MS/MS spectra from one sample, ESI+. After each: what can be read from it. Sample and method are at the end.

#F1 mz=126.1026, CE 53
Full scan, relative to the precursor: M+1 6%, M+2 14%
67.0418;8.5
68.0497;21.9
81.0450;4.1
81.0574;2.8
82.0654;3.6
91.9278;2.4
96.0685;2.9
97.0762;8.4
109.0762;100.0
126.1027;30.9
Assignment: Ion C6H12N3+, likely [M+H]+ of C6H11N3; structure open. Class: Organonitrogen compounds. tR 1146 s.

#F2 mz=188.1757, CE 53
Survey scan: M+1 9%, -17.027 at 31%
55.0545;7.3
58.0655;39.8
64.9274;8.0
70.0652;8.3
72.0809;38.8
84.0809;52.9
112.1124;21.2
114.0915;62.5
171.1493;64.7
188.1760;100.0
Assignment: The precursor loses H3N (ammonia) to 171.1493. Neutral formula C9H21N3O ([M+H]+); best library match N8-Acetylspermidine, SMILES CC(O)=NCCCCNCCCN. Regioisomers cannot be ruled out by MS2. tR 1204 s.

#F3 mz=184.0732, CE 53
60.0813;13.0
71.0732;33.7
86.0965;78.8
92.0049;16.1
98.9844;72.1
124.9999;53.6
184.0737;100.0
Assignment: [M]+ of C5H15NO4P: Phosphocholine, C[N+](C)(C)CCOP(=O)([O-])O. tR 1249 s.
Candidates for C5H14NO4P [M]+, with the chance of each: Phosphocholine, C[N+](C)(C)CCOP(=O)([O-])O 0.95; something else 0.05

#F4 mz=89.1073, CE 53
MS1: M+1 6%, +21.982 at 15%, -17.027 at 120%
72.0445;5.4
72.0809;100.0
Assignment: [M+H]+ of C4H12N2: Putrescine, NCCCCN. Class: Organonitrogen compounds. tR 1297 s.
Candidates for C4H12N2 [M+H]+, with the chance of each: Putrescine, NCCCCN 0.91; something else 0.09

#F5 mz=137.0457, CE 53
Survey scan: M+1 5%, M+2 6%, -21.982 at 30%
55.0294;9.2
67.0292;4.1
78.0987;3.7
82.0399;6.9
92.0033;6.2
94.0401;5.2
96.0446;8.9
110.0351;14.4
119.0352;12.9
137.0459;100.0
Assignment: Level 3: C5H4N4O | [M+H]+ | Hypoxanthine or isomer | n1c[nH]c(=O)c2nc[nH]c12. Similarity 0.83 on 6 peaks. tR 1358 s.

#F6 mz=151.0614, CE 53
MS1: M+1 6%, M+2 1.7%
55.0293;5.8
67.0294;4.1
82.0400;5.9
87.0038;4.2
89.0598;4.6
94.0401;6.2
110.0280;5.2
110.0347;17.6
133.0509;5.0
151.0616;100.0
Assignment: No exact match. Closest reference: Hypoxanthine, O=c1[nH]cnc2[nH]cnc12 ([M+H]+ 137.0458), shifted by +14.0157 (+CH2). So [M+H]+ of C6H6N4O. Treat the relationship as a lead only. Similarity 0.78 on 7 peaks. tR 1487 s.

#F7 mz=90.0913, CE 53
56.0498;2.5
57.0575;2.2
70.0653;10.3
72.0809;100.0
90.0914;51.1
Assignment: The ion is C4H12NO+. Class: Organonitrogen compounds. May be an in-source fragment. tR 1538 s.

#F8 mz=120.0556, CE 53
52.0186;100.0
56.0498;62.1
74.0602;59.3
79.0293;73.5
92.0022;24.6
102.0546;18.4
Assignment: The ion is C6H6N3+. tR 1616 s.

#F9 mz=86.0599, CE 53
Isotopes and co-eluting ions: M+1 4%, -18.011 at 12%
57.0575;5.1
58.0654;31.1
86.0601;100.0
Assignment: The ion is C4H8NO+. tR 1682 s.

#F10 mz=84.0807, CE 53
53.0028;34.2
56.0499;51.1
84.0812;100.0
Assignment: The ion is C5H10N+. tR 1791 s.
Candidates for C5H11NO [M+H-H2O]+, with the chance of each: Isovaleramide, CC(C)CC(N)=O 0.20; N-Butylformamide, CCCCNC=O 0.05; something else 0.75

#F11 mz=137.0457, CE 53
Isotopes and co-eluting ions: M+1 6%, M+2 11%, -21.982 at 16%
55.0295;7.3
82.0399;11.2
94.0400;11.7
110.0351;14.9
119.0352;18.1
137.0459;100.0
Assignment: Fragments: 119.0352 C5H3N4+, 110.0351 C4H4N3O+, 94.0400 C4H4N3+, 82.0399 C3H4N3+. Ion C5H5N4O+, likely [M+H]+ of C5H4N4O; structure open. Class: Imidazopyrimidines. tR 1830 s.
Candidates for C5H4N4O [M+H]+, with the chance of each: Hypoxanthine, Oc1ncnc2nc[nH]c12 0.23; Allopurinol, Oc1ncnc2n[nH]cc12 0.14; 7-hydroxypurine, On1cnc2ncncc21 0.06; 3-hydroxyimidazo[4,5-b]pyrazine, On1cnc2nccnc21 0.06; 2-Hydroxypurine, O=c1ncc2[nH]cnc2[nH]1 0.05; something else 0.46

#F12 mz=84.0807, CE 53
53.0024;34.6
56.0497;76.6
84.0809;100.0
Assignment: The ion is C5H10N+. tR 1836 s.
Candidates for C5H11NO [M+H-H2O]+, with the chance of each: Isovaleramide, CC(C)CC(N)=O 0.20; N-Butylformamide, CCCCNC=O 0.05; something else 0.75

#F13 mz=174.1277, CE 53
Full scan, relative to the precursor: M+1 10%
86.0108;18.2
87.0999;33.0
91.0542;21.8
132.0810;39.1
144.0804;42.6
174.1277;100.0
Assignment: Fragment formulas: 144.0804 C10H10N+, 132.0810 C9H10N+, 91.0542 C7H7+. The ion is C12H16N+. tR 1863 s.

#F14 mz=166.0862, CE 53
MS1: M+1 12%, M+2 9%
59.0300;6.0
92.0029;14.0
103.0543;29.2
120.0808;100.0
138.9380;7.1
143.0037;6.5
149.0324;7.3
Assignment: Main product ions: 120.0808 C8H10N+, 103.0543 C8H7+. Ion C9H12NO2+, likely [M+H]+ of C9H11NO2; structure open. tR 1885 s.
Candidates for C9H11NO2 [M+H]+, with the chance of each: Phenylalanine, NC(Cc1ccccc1)C(=O)O 0.33; Atrolactamide, CC(O)(C(N)=O)c1ccccc1 0.04; something else 0.63

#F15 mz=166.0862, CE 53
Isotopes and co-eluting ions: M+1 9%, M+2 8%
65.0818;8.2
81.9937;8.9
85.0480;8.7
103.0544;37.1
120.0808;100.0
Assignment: Ion C9H12NO2+, likely [M+H]+ of C9H11NO2; structure open. tR 1930 s.
Candidates for C9H11NO2 [M+H]+, with the chance of each: Phenylalanine, NC(Cc1ccccc1)C(=O)O 0.34; Atrolactamide, CC(O)(C(N)=O)c1ccccc1 0.05; something else 0.61

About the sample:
Organism or sample type: Mus musculus
MS platform: Thermo Q Exactive Orbitrap
Run details: time: 4 h after injection; dose: 3 µg per mouse; treatment: intracerebroventricular leptin; material: duodenum intestinal content; sample source: Intestinal content; chromatography: HILIC; Merck SeQuant ZIC-HILIC (150 x 2.1 mm, 5 µm)
Study: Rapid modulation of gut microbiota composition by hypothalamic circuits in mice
